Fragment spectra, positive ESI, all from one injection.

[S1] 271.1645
55.055 0.108 "C4H7+";
69.070 0.024;
81.070 0.021;
83.060 0.103 "C4H7N2+";
83.086 0.046 "C6H11+";
84.044 0.347 "C4H6NO+";
97.101 0.177 "C7H13+";
101.071 0.176 "C4H9N2O+";
107.085 0.020;
125.096 0.254 "C8H13O+";
129.066 0.289 "C5H9N2O2+";
130.050 1.000 "C5H8NO3+";
131.053 0.024;
142.123 0.113 "C8H16NO+";
147.076 0.359 "C5H11N2O3+";
254.138 0.042 "C13H20NO4+ (NH3 lost)";
271.166 0.058 "precursor"
ID: Ion C13H23N2O4+, likely [M+H]+ of C13H22N2O4; structure open. Likely class: Carboxylic acids and derivatives. Estimated probability 0.92. Elutes at 3.1 min.

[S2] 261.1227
57.034 0.033;
130.065 0.205 "C9H8N+";
132.081 0.071 "C9H10N+";
144.081 0.037;
146.060 0.199 "C9H8NO+";
159.092 0.790 "C10H11N2+";
160.095 0.031;
170.060 0.075 "C11H8NO+ (C3H9NO2 lost)";
187.087 0.072 "C11H11N2O+ (C3H6O2 lost)";
188.071 1.000 "C11H10NO2+ (C3H7NO lost)";
189.074 0.043;
198.091 0.026;
205.097 0.216 "C11H13N2O2+ (C3H4O lost)";
215.118 0.379 "C13H15N2O+ (CH2O2 lost)";
243.113 0.044 "C14H15N2O2+ (H2O lost)"
ID: Ion C14H17N2O3+, likely [M+H]+ of C14H16N2O3; structure open. Likely class: Carboxylic acids and derivatives. Estimated probability 1.00. Elutes at 3.2 min.
Possible structures for C14H16N2O3 [M+H]+ (probability): 3-(1H-indol-3-yl)-2-(propanoylamino)propanoic acid, CCC(=O)NC(Cc1c[nH]c2ccccc12)C(=O)O (in silico), p=0.12; not listed, p=0.88

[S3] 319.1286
85.029 0.022;
86.096 0.021;
89.060 0.051 "C4H9O2+";
136.076 0.026;
210.092 0.037;
212.110 0.021;
214.086 0.051 "C13H12NO2+";
227.082 0.058 "C13H11N2O2+ (C3H8O3 lost)";
227.118 0.104 "C14H15N2O+ (C2H4O4 lost)";
228.102 0.075 "C14H14NO2+ (C2H5NO3 lost)";
238.086 0.034;
240.088 0.050;
241.098 0.070 "C14H13N2O2+ (C2H6O3 lost)";
242.081 0.034;
242.105 0.029;
255.113 1.000 "C15H15N2O2+ (CH2O2 + H2O lost)";
256.096 0.457 "C15H14NO3+ (CH5NO2 lost)";
257.100 0.030;
257.129 0.042 "C15H17N2O2+ (CH2O3 lost)";
266.081 0.027;
268.084 0.029;
283.107 0.157 "C16H15N2O3+ (2 H2O lost)";
284.090 0.073;
301.118 0.341 "C16H17N2O4+ (H2O lost)";
302.101 0.480 "C16H16NO5+ (NH3 lost)";
303.105 0.041
ID: Ion C16H19N2O5+, likely [M+H]+ of C16H18N2O5; structure open. Estimated probability 0.89. Elutes at 3.2 min.
Possible structures for C16H18N2O5 [M+H]+ (probability): C=CC1=C(C)C(=O)NC1=CC1(O)NC(=O)C(CCC(=O)O)=C1C, p=0.16; C=CC1=C(C)C(=O)NC1(O)C=C1NC(=O)C(CCC(=O)O)=C1C, p=0.15; C=CC1=C(C)C(O)(C=C2NC(=O)C(CCC(=O)O)=C2C)NC1=O, p=0.12; C=CC1=C(C)C(=CC2(O)NC(=O)C(CCC(=O)O)=C2C)NC1=O, p=0.12; not listed, p=0.45

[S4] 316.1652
70.064 0.042;
72.080 0.043;
81.069 0.045;
84.080 0.044;
85.027 0.092;
86.095 0.186;
95.084 0.030;
102.090 0.039;
120.081 0.039 "C8H10N+";
121.065 0.036;
123.117 0.054;
126.090 0.027;
127.123 0.067 "C7H15N2+";
129.102 0.031;
130.065 0.246 "C9H8N+";
134.060 0.089 "C8H8NO+";
146.060 0.140 "C9H8NO+";
149.060 0.033;
150.091 0.035 "C9H12NO+";
155.118 0.204 "C8H15N2O+";
157.076 0.329 "C10H9N2+";
158.060 0.145 "C10H8NO+";
166.110 0.030;
171.113 0.331 "C8H15N2O2+";
175.087 0.303 "C10H11N2O+";
183.113 0.137 "C9H15N2O2+";
185.071 0.070 "C11H9N2O+";
195.113 0.051 "C10H15N2O2+";
231.150 0.042;
243.149 0.140 "C15H19N2O+ (C2H3NO2 lost)";
245.165 0.033;
270.160 0.271 "C16H20N3O+ (CH2O2 lost)";
288.170 0.034 "C16H22N3O2+ (CO lost)";
298.154 1.000 "C17H20N3O2+ (H2O lost)";
299.159 0.083;
316.166 0.304 "precursor"
ID: Level 2: C17H21N3O3 | [M+H]+ | c1ccc2c(c1)C1(O)CC3C(=O)NC(CC(C)C)C(=O)N3C1N2 Isomers are not excluded. Class: Indoles and derivatives. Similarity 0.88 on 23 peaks. Elutes at 3.3 min.

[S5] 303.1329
72.081 0.022;
81.070 0.021;
120.081 0.025;
121.101 0.021;
124.076 0.245 "C7H10NO+";
138.091 0.050 "C8H12NO+";
163.111 0.021;
180.102 1.000 "C10H14NO2+";
181.106 0.034;
191.106 0.039;
209.117 0.026;
228.105 0.021;
229.133 0.085 "C14H17N2O+ (C2H2O3 lost)";
231.150 0.023;
256.096 0.133 "C15H14NO3+ (CH5NO lost)";
256.117 0.038;
257.100 0.049;
257.128 0.440 "C15H17N2O2+ (CH2O2 lost)";
258.109 0.049;
258.132 0.021;
285.123 0.046 "C16H17N2O3+ (H2O lost)";
303.133 0.073 "precursor"
ID: Ion formula C16H19N2O4+; adduct and structure open. Estimated probability 0.99. Elutes at 3.3 min.

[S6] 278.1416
55.018 0.178 "C3H3O+";
55.055 0.123 "C4H7+";
56.050 0.733 "C3H6N+";
67.055 0.020;
69.070 0.033;
73.011 0.030;
74.060 0.034;
79.054 0.036;
81.070 0.044 "C6H9+";
83.086 0.048 "C6H11+";
86.096 0.032;
90.037 0.259 "C3H8NS+";
97.101 0.184 "C7H13+";
102.055 0.139 "C4H8NO2+";
107.085 0.033;
118.032 0.072 "C4H8NOS+";
125.096 1.000 "C8H13O+";
126.099 0.030;
136.043 0.111 "C4H10NO2S+";
143.107 0.053 "C8H15O2+";
165.091 0.022;
218.121 0.024;
232.137 0.090 "C11H22NO2S+ (CH2O2 lost)";
242.121 0.066 "C12H20NO2S+ (2 H2O lost)";
260.131 0.130 "C12H22NO3S+ (H2O lost)";
261.114 0.032;
278.141 0.362 "precursor"
ID: Ion C12H24NO4S+, likely [M+H]+ of C12H23NO4S; structure open. Likely class: Carboxylic acids and derivatives. Estimated probability 0.99. Elutes at 3.3 min.
Possible structures for C12H23NO4S [M+H]+ (probability): NC(CCSCCCCCCCC(=O)O)C(=O)O (in silico), p=0.09; CCCCCC(CC(=O)O)SCCC(N)C(=O)O (in silico), p=0.03; not listed, p=0.88

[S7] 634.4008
59.050 0.031;
70.065 0.032;
71.049 0.027;
73.029 0.218 "C3H5O2+";
73.065 0.038;
81.034 0.032;
81.070 0.021;
83.049 0.031;
86.097 0.021;
87.044 0.246 "C4H7O2+";
89.060 1.000 "C4H9O2+";
90.063 0.027;
103.039 0.024;
113.060 0.118 "C6H9O2+";
115.075 0.658 "C6H11O2+";
116.079 0.026;
117.091 0.043 "C6H13O2+";
131.070 0.051 "C6H11O3+";
133.086 0.538;
159.102 0.064 "C8H15O3+";
166.089 0.043;
175.096 0.022;
177.112 0.114 "C8H17O4+";
189.078 0.026;
196.085 0.026;
211.091 0.050;
218.099 0.029;
221.138 0.025;
233.104 0.066;
255.117 0.051 "C20H15+";
277.130 0.049;
299.142 0.029;
447.346 0.046;
448.353 0.022;
594.322 0.026
ID: Ion C28H60NO14+, likely [M+NH4]+ of C28H56O14; structure open. Estimated probability 0.96. Elutes at 3.5 min.
Possible structures for C28H56O14 [M+NH4]+ (probability): C=COCCOCCOCCOCCOCCOCCOCCOCCOCCOCCOCCOCCOCCO (in silico), p=0.09; OCCOCCOCCOCCOCCOCCOCC=CCOCCOCCOCCOCCOCCOCCO (in silico), p=0.04; CCCC(=O)OCCOCCOCCOCCOCCOCCOCCOCCOCCOCCOCCOCCO, p=0.04; not listed, p=0.83

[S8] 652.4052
61.029 0.122 "C2H5O2+";
70.065 0.368 "C4H8N+";
81.070 0.073 "C6H9+";
85.028 0.159 "C4H5O2+";
89.060 0.152;
91.039 0.179 "C3H7O3+";
97.028 0.101 "C5H5O2+";
100.076 0.166 "C5H10NO+";
105.070 0.073 "C8H9+";
107.085 0.084 "C8H11+";
119.086 0.088 "C9H11+";
121.065 0.368 "C8H9O+";
121.101 0.072 "C9H13+";
133.086 0.080;
133.101 0.096;
135.080 0.079 "C9H11O+";
135.117 0.072 "C10H15+";
145.101 0.124 "C11H13+";
147.080 0.077 "C10H11O+";
147.117 0.246 "C11H15+";
156.102 0.096 "C8H14NO2+";
159.117 0.147 "C12H15+";
161.096 0.224 "C11H13O+";
161.132 0.427 "C12H17+";
165.091 0.109 "C10H13O2+";
173.132 0.104 "C13H17+";
178.123 0.129 "C11H16NO+";
255.211 1.000 "C19H27+";
256.214 0.097;
273.221 0.105 "C19H29O+";
435.274 0.152 "C25H39O6+";
545.347 0.167 "C32H49O7+";
574.374 0.203 "C33H52NO7+ (C2H6O3 lost)";
592.385 0.878 "C33H54NO8+ (C2H4O2 lost)";
593.388 0.141;
652.406 0.429 "precursor"
ID: Ion C35H58NO10+, likely [M+H]+ of C35H57NO10; structure open. Likely class: Steroids and steroid derivatives. Estimated probability 0.93. Elutes at 3.6 min.
Possible structures for C35H57NO10 [M+H]+ (probability): CC(=O)OC1CC(CO)CNC12OC1CC3C4CCC5CC(OC6OC(CO)C(O)C(O)C6O)CCC5(C)C4CCC3(C)C1C2C (in silico), p=0.11; not listed, p=0.89

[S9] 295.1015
57.034 0.325 "C3H5O+";
61.029 0.120 "C2H5O2+";
69.034 0.308 "C4H5O+";
71.013 0.040;
73.029 1.000 "C3H5O2+";
85.028 0.497 "C4H5O2+";
87.044 0.079 "C4H7O2+";
89.060 0.022;
91.039 0.028;
97.028 0.668 "C5H5O2+";
109.028 0.031;
115.039 0.731 "C5H7O3+";
127.039 0.135 "C6H7O3+";
133.049 0.105 "C5H9O4+";
145.050 0.128 "C6H9O4+"
ID: Ion formula C11H19O9+; adduct and structure open. Estimated probability 1.00. Elutes at 3.6 min.

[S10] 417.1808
73.065 0.036;
85.028 0.054 "C4H5O2+";
89.060 0.107;
107.049 1.000 "C7H7O+";
108.052 0.033;
117.091 0.029;
130.065 0.518 "C9H8N+";
133.086 0.052;
144.081 0.020;
146.060 0.088 "C9H8NO+";
188.071 0.775 "C11H10NO2+";
189.074 0.041;
200.070 0.028;
205.097 0.042 "C11H13N2O2+";
234.091 0.094 "C16H12NO+";
248.107 0.028;
294.112 0.827 "C18H16NO3+";
295.115 0.070;
311.139 0.097 "C18H19N2O3+";
400.154 0.102 "C25H22NO4+ (NH3 lost)"
ID: Ion C25H25N2O4+, likely [M+H]+ of C25H24N2O4; structure open. Estimated probability 0.98. Elutes at 3.7 min.

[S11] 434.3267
70.065 0.046 "C4H8N+";
81.070 0.063 "C6H9+";
84.081 0.145 "C5H10N+";
85.028 0.037 "C4H5O2+";
87.044 0.040 "C4H7O2+";
89.060 0.122;
93.070 0.054 "C7H9+";
95.086 0.073 "C7H11+";
100.076 0.092 "C5H10NO+";
105.070 0.034 "C8H9+";
107.086 0.048 "C8H11+";
109.101 0.045 "C8H13+";
110.097 0.040 "C7H12N+";
119.086 0.037 "C9H11+";
121.101 0.067 "C9H13+";
126.091 0.049 "C7H12NO+";
128.107 0.039 "C7H14NO+";
133.086 0.074;
133.101 0.033;
145.101 0.046 "C11H13+";
147.117 0.033 "C11H15+";
159.117 0.037 "C12H15+";
161.133 0.033 "C12H17+";
169.102 0.034 "C13H13+";
185.132 0.038 "C14H17+";
197.133 0.033 "C15H17+";
213.163 0.034 "C16H21+";
237.164 0.054 "C18H21+";
251.179 0.077;
345.257 0.039 "C26H33+ (H11NO4 lost)";
363.268 0.033 "C26H35O+ (H9NO3 lost)";
380.295 0.104 "C26H38NO+ (3 H2O lost)";
398.305 0.175 "C26H40NO2+ (2 H2O lost)";
416.316 0.791 "C26H42NO3+ (H2O lost)";
417.319 0.114;
434.327 1.000 "precursor"
ID: Ion C26H44NO4+, likely [M+H]+ of C26H43NO4; structure open. Likely class: Steroids and steroid derivatives. Estimated probability 0.84. Elutes at 4.0 min.

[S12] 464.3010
76.039 0.181 "C2H6NO2+";
81.070 0.082;
89.060 0.100;
95.086 0.096 "C7H11+";
107.085 0.069 "C8H11+";
109.101 0.072 "C8H13+";
119.085 0.066 "C9H11+";
121.101 0.066 "C9H13+";
133.101 0.117;
145.101 0.110;
147.117 0.084 "C11H15+";
157.101 0.088 "C12H13+";
158.081 0.085 "C7H12NO3+";
159.117 0.083 "C12H15+";
183.117 0.076 "C14H15+";
185.132 0.070 "C14H17+";
197.132 0.125 "C15H17+";
199.148 0.148 "C15H19+";
209.133 0.195;
211.148 0.080 "C16H19+";
213.163 0.091 "C16H21+";
225.164 0.095 "C17H21+";
227.143 0.283 "C16H19O+";
235.148 0.216;
243.138 0.249 "C16H19O2+";
253.158 0.173 "C18H21O+";
297.123 0.077;
307.241 0.281 "C23H31+";
317.226 0.387 "C24H29+";
335.236 1.000 "C24H31O+";
336.240 0.092;
353.248 0.516 "C24H33O2+";
371.259 0.114 "C24H35O3+ (C2H7NO3 lost)";
410.269 0.247 "C26H36NO3+ (3 H2O lost)";
428.279 0.285 "C26H38NO4+ (2 H2O lost)";
446.290 0.277 "C26H40NO5+ (H2O lost)"
ID: Level 3: related to the [M+H]+ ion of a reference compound, CC(CCC(=O)OCCN)C1CCC2C3C(O)CC4CC(O)CCC4(C)C3CC(=O)C12C, with +O -H2 (+13.9793 Da). So [M+H]+ of C26H41NO6. Most simply CH2 oxidized to a carbonyl, position undetermined. The scaffold is a hypothesis. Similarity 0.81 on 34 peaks. Elutes at 4.2 min.

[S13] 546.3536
59.050 0.029;
60.081 0.029;
67.055 0.031;
71.049 0.031;
73.029 0.073;
73.065 0.022;
79.054 0.023;
80.054 0.037;
81.070 0.059;
85.028 0.147;
87.044 0.108;
89.060 0.333;
93.070 0.035;
95.061 0.033 "C5H7N2+";
95.086 0.047 "C7H11+";
102.068 0.028;
107.085 0.040 "C8H11+";
109.101 0.027;
110.071 0.655 "C5H8N3+";
121.101 0.040 "C9H13+";
130.050 0.039;
131.085 0.024 "C10H11+";
133.086 0.160;
135.117 0.028;
144.102 0.028;
156.077 1.000 "C6H10N3O2+";
157.080 0.026;
177.112 0.068;
221.138 0.024;
319.242 0.030 "C24H31+";
337.253 0.059 "C24H33O+";
446.320 0.027 "C22H44N3O6+";
492.323 0.082 "C30H42N3O3+ (3 H2O lost)";
510.333 0.088 "C30H44N3O4+ (2 H2O lost)";
528.343 0.090 "C30H46N3O5+ (H2O lost)";
546.355 0.435 "precursor"
ID: Tentative: His-CA (C30H47N3O6, [M+H]+), C1CC2(C)C(CC1O)CC(O)C1C2CC(O)C2(C)C(C(C)CCC(=O)NC(Cc3c[nH]cn3)C(=O)O)CCC12, or a close isomer. Could also be His-bMCA (CC(CCC(=O)NC(Cc1c[nH]cn1)C(=O)O)C1CCC2C3C(O)C(O)C4CC(O)CCC4(C)C3CCC12C). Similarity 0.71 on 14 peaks. Elutes at 4.2 min.

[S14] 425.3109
57.034 0.067 "C3H5O+";
59.050 1.000 "C3H7O+";
79.054 0.020;
81.070 0.034;
85.029 0.181;
89.060 0.023 "C4H9O2+";
93.070 0.028;
95.085 0.037;
99.080 0.029 "C6H11O+";
107.085 0.020;
109.101 0.022;
115.075 0.025 "C6H11O2+";
117.091 0.259 "C6H13O2+";
119.086 0.023;
145.101 0.023;
159.117 0.023;
165.091 0.022;
175.133 0.059 "C9H19O3+";
253.195 0.021;
255.211 0.040;
353.248 0.077;
365.196 0.022;
371.259 0.037
ID: Formula C21H44O8, ion [M+H]+. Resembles PPG (7) (CC(O)COC(C)COC(C)COC(C)COC(C)COC(C)COC(C)CO) but not peak for peak; possibly an isomer. Class: Organooxygen compounds. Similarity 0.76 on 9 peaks. Elutes at 4.2 min.

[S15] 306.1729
55.018 0.132 "C3H3O+";
55.055 0.046 "C4H7+";
56.050 0.860 "C3H6N+";
57.070 0.035;
67.055 0.057 "C5H7+";
69.070 0.415 "C5H9+";
73.011 0.045 "C3H5S+";
74.060 0.032;
79.054 0.052 "C6H7+";
81.070 0.067 "C6H9+";
83.049 0.024;
83.086 0.205 "C6H11+";
85.029 0.037;
90.037 0.317 "C3H8NS+";
93.070 0.092 "C7H9+";
95.086 0.059 "C7H11+";
97.065 0.074 "C6H9O+";
102.055 0.155 "C4H8NO2+";
107.086 0.107 "C8H11+";
109.101 0.059 "C8H13+";
111.080 0.026;
118.032 0.090 "C4H8NOS+";
121.101 0.023;
133.101 0.026;
134.027 0.024;
135.117 0.168 "C10H15+";
136.043 0.160 "C4H10NO2S+";
153.127 1.000 "C10H17O+";
154.131 0.044;
171.138 0.054 "C10H19O2+";
246.152 0.030;
260.168 0.076 "C13H26NO2S+ (CH2O2 lost)";
270.152 0.060 "C14H24NO2S+ (2 H2O lost)";
288.163 0.148 "C14H26NO3S+ (H2O lost)";
289.143 0.029;
306.173 0.461 "precursor"
ID: Ion C14H28NO4S+, likely [M+H]+ of C14H27NO4S; structure open. Likely class: Carboxylic acids and derivatives. Estimated probability 0.97. Elutes at 4.2 min.

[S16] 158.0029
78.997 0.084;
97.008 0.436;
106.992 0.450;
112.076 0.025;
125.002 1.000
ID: Unassigned. Elutes at 4.3 min.

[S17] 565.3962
60.056 0.026;
70.065 0.073 "C4H8N+";
73.029 0.011;
79.054 0.009;
81.070 0.013 "C6H9+";
83.049 0.016;
87.044 0.019;
89.060 0.068;
93.070 0.011 "C7H9+";
95.086 0.012 "C7H11+";
107.086 0.014 "C8H11+";
112.087 0.033 "C5H10N3+";
113.071 0.010 "C5H9N2O+";
114.103 0.012 "C5H12N3+";
115.087 0.030 "C5H11N2O+";
116.071 0.047 "C5H10NO2+";
119.085 0.010 "C9H11+";
121.101 0.012 "C9H13+";
130.098 0.019 "C5H12N3O+";
133.086 0.036;
133.101 0.011;
145.101 0.015 "C11H13+";
158.093 0.123 "C6H12N3O2+";
175.119 0.172 "C6H15N4O2+";
177.112 0.010;
189.128 0.010;
199.148 0.010 "C15H19+";
209.133 0.023 "C16H17+";
211.148 0.011 "C16H19+";
213.165 0.014 "C16H21+";
227.143 0.018 "C16H19O+";
319.242 0.026;
337.252 0.033;
494.338 0.022 "C30H44N3O3+ (H9NO3 lost)";
547.388 0.023 "C30H51N4O5+ (H2O lost)";
565.396 1.000 "precursor"
ID: Putatively Arg-CA (C30H52N4O6, [M+H]+): CC(CCC(=O)NC(CCCN=C(N)N)C(=O)O)C1CCC2C3C(O)CC4CC(O)CCC4(C)C3CC(O)C12C. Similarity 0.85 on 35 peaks. Elutes at 4.3 min.

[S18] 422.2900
55.055 0.098 "C4H7+";
60.081 0.089 "C3H10N+";
67.055 0.255 "C5H7+";
69.070 0.122 "C5H9+";
71.049 0.102 "C4H7O+";
79.054 0.235 "C6H7+";
81.070 0.379 "C6H9+";
83.049 1.000 "C5H7O+";
83.086 0.086 "C6H11+";
85.028 0.958 "C4H5O2+";
85.065 0.127 "C5H9O+";
91.054 0.188 "C7H7+";
93.070 0.302 "C7H9+";
95.086 0.291 "C7H11+";
99.044 0.085 "C5H7O2+";
105.070 0.313 "C8H9+";
107.085 0.247 "C8H11+";
109.029 0.107 "C6H5O2+";
109.065 0.092 "C7H9O+";
109.101 0.154 "C8H13+";
111.081 0.117 "C7H11O+";
119.085 0.282 "C9H11+";
121.101 0.346 "C9H13+";
123.117 0.088 "C9H15+";
126.022 0.642;
131.086 0.086 "C10H11+";
143.070 0.484 "C7H11O3+";
147.117 0.623 "C11H15+";
165.127 0.502 "C11H17O+";
225.148 0.173 "C13H21O3+";
285.170 0.187 "C15H25O5+";
305.226 0.158 "C23H29+";
323.236 0.209 "C23H31O+ (CH9NO4 lost)";
351.232 0.479 "C24H31O2+ (H9NO3 lost)";
369.243 0.413 "C24H33O3+ (2 H2O + NH3 lost)";
387.253 0.336 "C24H35O4+ (H2O + NH3 lost)"
ID: Fragments are those of a acylcarnitine. Mass fits CAR 17:4;O, C24H39NO5, as [M+H]+. The places of the oxygens and of any double bond are not determined. Elutes at 4.4 min.

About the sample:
Species: Homo sapiens
Acquired on: Q Exactive
Study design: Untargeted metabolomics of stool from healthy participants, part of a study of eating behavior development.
Material: stool
Clinical group: healthy
Extract: ethanol-water (9:1)
Method: C18 RP-UHPLC, Q Exactive, positive mode
Title: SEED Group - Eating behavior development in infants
